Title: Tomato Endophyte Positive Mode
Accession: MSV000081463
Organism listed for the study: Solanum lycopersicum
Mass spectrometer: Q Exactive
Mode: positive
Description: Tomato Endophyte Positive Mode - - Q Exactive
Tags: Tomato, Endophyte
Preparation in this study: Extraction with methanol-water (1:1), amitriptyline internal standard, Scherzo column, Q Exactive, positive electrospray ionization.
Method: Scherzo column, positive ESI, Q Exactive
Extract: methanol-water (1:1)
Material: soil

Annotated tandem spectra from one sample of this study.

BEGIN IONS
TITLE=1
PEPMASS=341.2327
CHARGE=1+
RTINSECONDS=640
79.0545 128 C6H7+
81.0701 199 C6H9+
83.0857 276 C6H11+
97.1013 745 C7H13+
107.0856 219 C8H11+
123.0805 999 C8H11O+
125.0962 721 C8H13O+
189.1123 659 C9H17O4+
291.1953 483 C18H27O3+ (CH6O2 lost)
309.2057 137 C18H29O4+ (CH4O lost)
END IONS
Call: The ion is C19H33O5+.

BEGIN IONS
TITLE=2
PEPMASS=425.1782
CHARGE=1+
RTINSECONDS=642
81.0701 61 C6H9+
203.0530 39
243.0476 151 C8H12NaO7+
245.0635 133 C8H14NaO7+
271.0422 33
279.1564 31
287.0371 999 C9H12NaO9+
289.0528 917 C9H14NaO9+
381.1876 56 C18H30NaO7+ (CO2 lost)
425.1773 746 precursor
END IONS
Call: Ion C19H30NaO9+, likely [M+Na]+ of C19H30O9; structure open.
Candidates for C19H30O9 [M+Na]+, with the chance of each: C=CC(C)(CCC=C(C)C)OC1OC(COC(=O)CC(=O)O)C(O)C(O)C1O (0.49); CC(C)=CCCC(C)=CCOC1OC(COC(=O)CC(=O)O)C(O)C(O)C1O (0.18); not listed (0.33)

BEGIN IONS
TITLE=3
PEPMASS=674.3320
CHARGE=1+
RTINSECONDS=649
76.0219 303 C2H6NS+
81.0701 427 C6H9+
116.0166 151 C4H6NOS+
162.0222 231 C5H8NO3S+
179.0486 267
233.0593 199
378.2102 261 C21H32NO3S+
481.2365 278 C24H37N2O6S+
527.2791 999 C26H43N2O7S+
599.3016 147 C29H47N2O9S+ (C2H5NO2 lost)
END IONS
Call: Ion C31H52N3O11S+, likely [M+H]+ of C31H51N3O11S; structure open. Likely class: Carboxylic acids and derivatives.

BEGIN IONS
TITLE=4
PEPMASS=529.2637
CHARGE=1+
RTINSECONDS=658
79.0545 220 C6H7+
81.0701 519 C6H9+
97.1013 339 C7H13+
105.0699 218 C8H9+
107.0856 269 C8H11+
123.0805 707 C8H11O+
125.0962 414 C8H13O+
189.1122 371 C9H17O4+
273.1847 424 C18H25O2+
291.1953 999 C18H27O3+
END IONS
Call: The ion is C26H41O11+.

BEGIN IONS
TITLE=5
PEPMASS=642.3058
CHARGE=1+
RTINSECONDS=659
76.0218 564 C2H6NS+
126.0373 536 C6H8NS+
162.0222 507 C5H8NO3S+
179.0488 601
233.0594 857
308.0909 357
317.2111 321 C20H29O3+
392.2260 343 C22H34NO3S+
477.2422 999 C25H37N2O5S+
495.2528 967 C25H39N2O6S+
END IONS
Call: Ion C30H48N3O10S+, likely [M+H]+ of C30H47N3O10S; structure open. Likely class: Carboxylic acids and derivatives.
Candidates for C30H47N3O10S [M+H]+, with the chance of each: prostaglandin A2-S-(R)-glutathione, CCCCCC(O)C=CC1C(SCC(NC(=O)CCC(N)C(=O)O)C(=O)NCC(=O)O)CC(=O)C1CC=CCCCC(=O)O (0.07); prostaglandin J2-S-(S)-glutathione, CCCCCC(O)C=CC1C(=O)CC(SCC(NC(=O)CCC(N)C(=O)O)C(=O)NCC(=O)O)C1CC=CCCCC(=O)O (0.05); not listed (0.88)

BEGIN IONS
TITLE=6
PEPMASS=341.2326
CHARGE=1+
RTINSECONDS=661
81.0701 428 C6H9+
83.0857 292 C6H11+
97.1013 897 C7H13+
107.0856 418 C8H11+
123.0805 332 C8H11O+
125.0962 999 C8H13O+
189.1123 322 C9H17O4+
203.1278 519 C10H19O4+
291.1952 625 C18H27O3+ (CH6O2 lost)
323.2213 244 C19H31O4+ (H2O lost)
END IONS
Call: The ion is C19H33O5+.

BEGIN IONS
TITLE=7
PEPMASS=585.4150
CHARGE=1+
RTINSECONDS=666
79.0545 285 C6H7+
81.0701 439 C6H9+
91.0543 354 C7H7+
93.0700 326 C7H9+
95.0856 303 C7H11+
105.0700 477 C8H9+
107.0856 254 C8H11+
119.0857 472 C9H11+
133.1013 452 C10H13+
275.2005 999 C18H27O2+
END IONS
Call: The ion is C36H57O6+.

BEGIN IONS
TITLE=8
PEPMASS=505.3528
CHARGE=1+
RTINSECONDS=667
81.0701 999 C6H9+
91.0543 501 C7H7+
93.0701 745 C7H9+
95.0857 566 C7H11+
105.0701 723 C8H9+
119.0858 628 C9H11+
133.1014 507 C10H13+
136.0620 852
275.2006 887 C18H27O2+
469.3326 475 C30H45O4+ (2 H2O lost)
END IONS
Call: The ion is C30H49O6+.

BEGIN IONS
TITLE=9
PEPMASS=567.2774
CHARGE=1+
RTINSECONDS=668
81.0703 19 C6H9+
105.0700 18 C8H9+
249.1455 17 C13H22NaO3+
283.0862 18
361.2355 248 C20H34NaO4+
393.1945 38
493.2411 124 C24H38NaO9+ (C3H6O2 lost)
507.2570 42 C25H40NaO9+ (C2H4O2 lost)
549.2657 19 C27H42NaO10+ (H2O lost)
567.2784 999 precursor
END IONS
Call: Ion C27H44NaO11+, likely [M+Na]+ of C27H44O11; structure open.

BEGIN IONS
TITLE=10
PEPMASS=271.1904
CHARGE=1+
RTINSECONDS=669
91.0544 340 C7H7+
105.0700 264 C8H9+
119.0857 213 C9H11+
133.1013 999 C10H13+
147.1170 400 C11H15+
151.1120 376 C10H15O+
161.0963 341
175.1120 196 C12H15O+ (C3H12O3 lost)
179.1069 585
193.1225 295 C12H17O2+ (C3H10O2 lost)
END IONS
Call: Ion C15H27O4+, likely [M+H]+ of C15H26O4; structure open. Likely class: Fatty Acyls.
Candidates for C15H26O4 [M+H]+, with the chance of each: CCOC(=O)C=CCCCCCCCC(=O)OCC (in silico) (0.11); not listed (0.89)

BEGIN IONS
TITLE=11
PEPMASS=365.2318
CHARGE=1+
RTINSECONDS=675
79.0545 161 C6H7+
81.0701 321 C6H9+
85.0650 142 C5H9O+
91.0544 204 C7H7+
93.0700 193 C7H9+
105.0700 149 C8H9+
107.0857 164 C8H11+
133.1014 234 C10H13+
273.1851 174
365.2307 999 precursor
END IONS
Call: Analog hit: 7-hydroxy-1,4a-dimethyl-9-oxo-7-propan-2-yl-2,3,4,4b,5,6,10,10a-octahydrophenanthrene-1-carboxylic acid | CC(C)C1(O)C=C2C(=O)CC3C(C)(C(=O)O)CCCC3(C)C2CC1 | [M+H]+ | delta +30.0106 | +CH2O. Ion C21H33O5+, neutral C21H32O5. The link is tentative.

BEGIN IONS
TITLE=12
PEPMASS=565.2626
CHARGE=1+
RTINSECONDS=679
81.0701 22 C6H9+
329.2106 17
343.2249 106 C20H32NaO3+
347.2204 18
359.2204 16
361.2355 112 C20H34NaO4+
461.2520 24
467.1523 117 C20H28NaO11+ (C7H14 lost)
505.2405 46 C25H38NaO9+ (C2H4O2 lost)
565.2624 999 precursor
END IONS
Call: Ion C27H42NaO11+, likely [M+Na]+ of C27H42O11; structure open.

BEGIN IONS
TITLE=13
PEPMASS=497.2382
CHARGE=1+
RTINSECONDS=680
81.0701 336 C6H9+
93.0700 251 C7H9+
95.0493 478 C6H7O+
109.0650 658 C7H9O+
113.0598 999 C6H9O2+
135.0806 482 C9H11O+
273.1849 530 C18H25O2+
291.1955 308 C18H27O3+
305.2109 555 C19H29O3+
447.2017 229 C24H31O8+ (CH6O2 lost)
END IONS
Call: The ion is C25H37O10+.

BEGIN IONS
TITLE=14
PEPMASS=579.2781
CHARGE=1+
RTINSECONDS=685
81.0702 21 C6H9+
263.1254 43 C13H20NaO4+
329.0654 20
343.2251 61 C20H32NaO3+
353.0655 20
359.2192 21 C20H32NaO4+
361.2354 357 C20H34NaO4+
479.2608 25 C24H40NaO8+
481.1684 110 C21H30NaO11+ (C7H14 lost)
579.2785 999 precursor
END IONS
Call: Ion C28H44NaO11+, likely [M+Na]+ of C28H44O11; structure open.

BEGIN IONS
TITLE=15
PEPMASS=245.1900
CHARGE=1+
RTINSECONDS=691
91.0543 257 C7H7+
105.0700 417 C8H9+
117.0699 204 C9H9+
119.0857 393 C9H11+
133.1013 535 C10H13+
145.1013 267 C11H13+
159.1171 367 C12H15+ (C5H10O lost)
171.1170 189 C13H15+ (C4H10O lost)
227.1798 233 C17H23+ (H2O lost)
245.1902 999 precursor
END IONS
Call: The ion is C17H25O+.

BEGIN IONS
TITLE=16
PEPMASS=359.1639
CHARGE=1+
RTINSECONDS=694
86.9900 102 C3H3OS+
109.1013 138 C8H13+
116.0166 999 C4H6NOS+
144.0116 159 C5H6NO2S+
162.0221 165 C5H8NO3S+
182.1001 85 C10H16NS+
210.0949 343 C11H16NOS+
285.1266 639 C13H21N2O3S+ (C3H6O2 lost)
313.1219 189 C14H21N2O4S+ (C2H6O lost)
359.1641 532 precursor
END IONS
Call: Ion C16H27N2O5S+, likely [M+H]+ of C16H26N2O5S; structure open. Likely class: Carboxylic acids and derivatives.

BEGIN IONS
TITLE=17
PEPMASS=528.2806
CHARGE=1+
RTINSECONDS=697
81.0701 347 C6H9+
93.0700 276 C7H9+
109.0649 804 C7H9O+
131.0856 211 C10H11+
135.0805 758 C9H11O+
217.1590 242 C15H21O+
273.1848 562 C18H25O2+
291.1953 991 C18H27O3+
319.2269 999 C20H31O3+
447.2021 986 C24H31O8+ (C2H11NO2 lost)
END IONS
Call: Ion C26H42NO10+, likely [M+NH4]+ of C26H38O10; structure open.

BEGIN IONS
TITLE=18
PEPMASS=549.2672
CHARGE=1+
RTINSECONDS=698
81.0702 17 C6H9+
107.0858 10
109.0651 12 C7H9O+
341.2095 10 C20H30NaO3+
343.2249 248 C20H32NaO3+
359.2203 19
375.2514 38 C21H36NaO4+
475.2307 164 C24H36NaO8+ (C3H6O2 lost)
489.2462 44 C25H38NaO8+ (C2H4O2 lost)
549.2689 999 precursor
END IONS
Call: Ion C27H42NaO10+, likely [M+Na]+ of C27H42O10; structure open.

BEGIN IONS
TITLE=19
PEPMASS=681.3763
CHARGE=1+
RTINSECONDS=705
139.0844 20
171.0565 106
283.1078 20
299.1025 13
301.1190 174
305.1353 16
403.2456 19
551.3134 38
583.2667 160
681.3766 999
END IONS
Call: Not annotated.

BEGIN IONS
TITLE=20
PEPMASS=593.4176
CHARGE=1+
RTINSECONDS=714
81.0702 22
93.0702 27
299.1979 188 C18H28NaO2+
317.2089 999 C18H30NaO3+
593.4165 42 precursor
END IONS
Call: The ion is C36H58NaO5+. Another ion of the same compound would help confirm this.
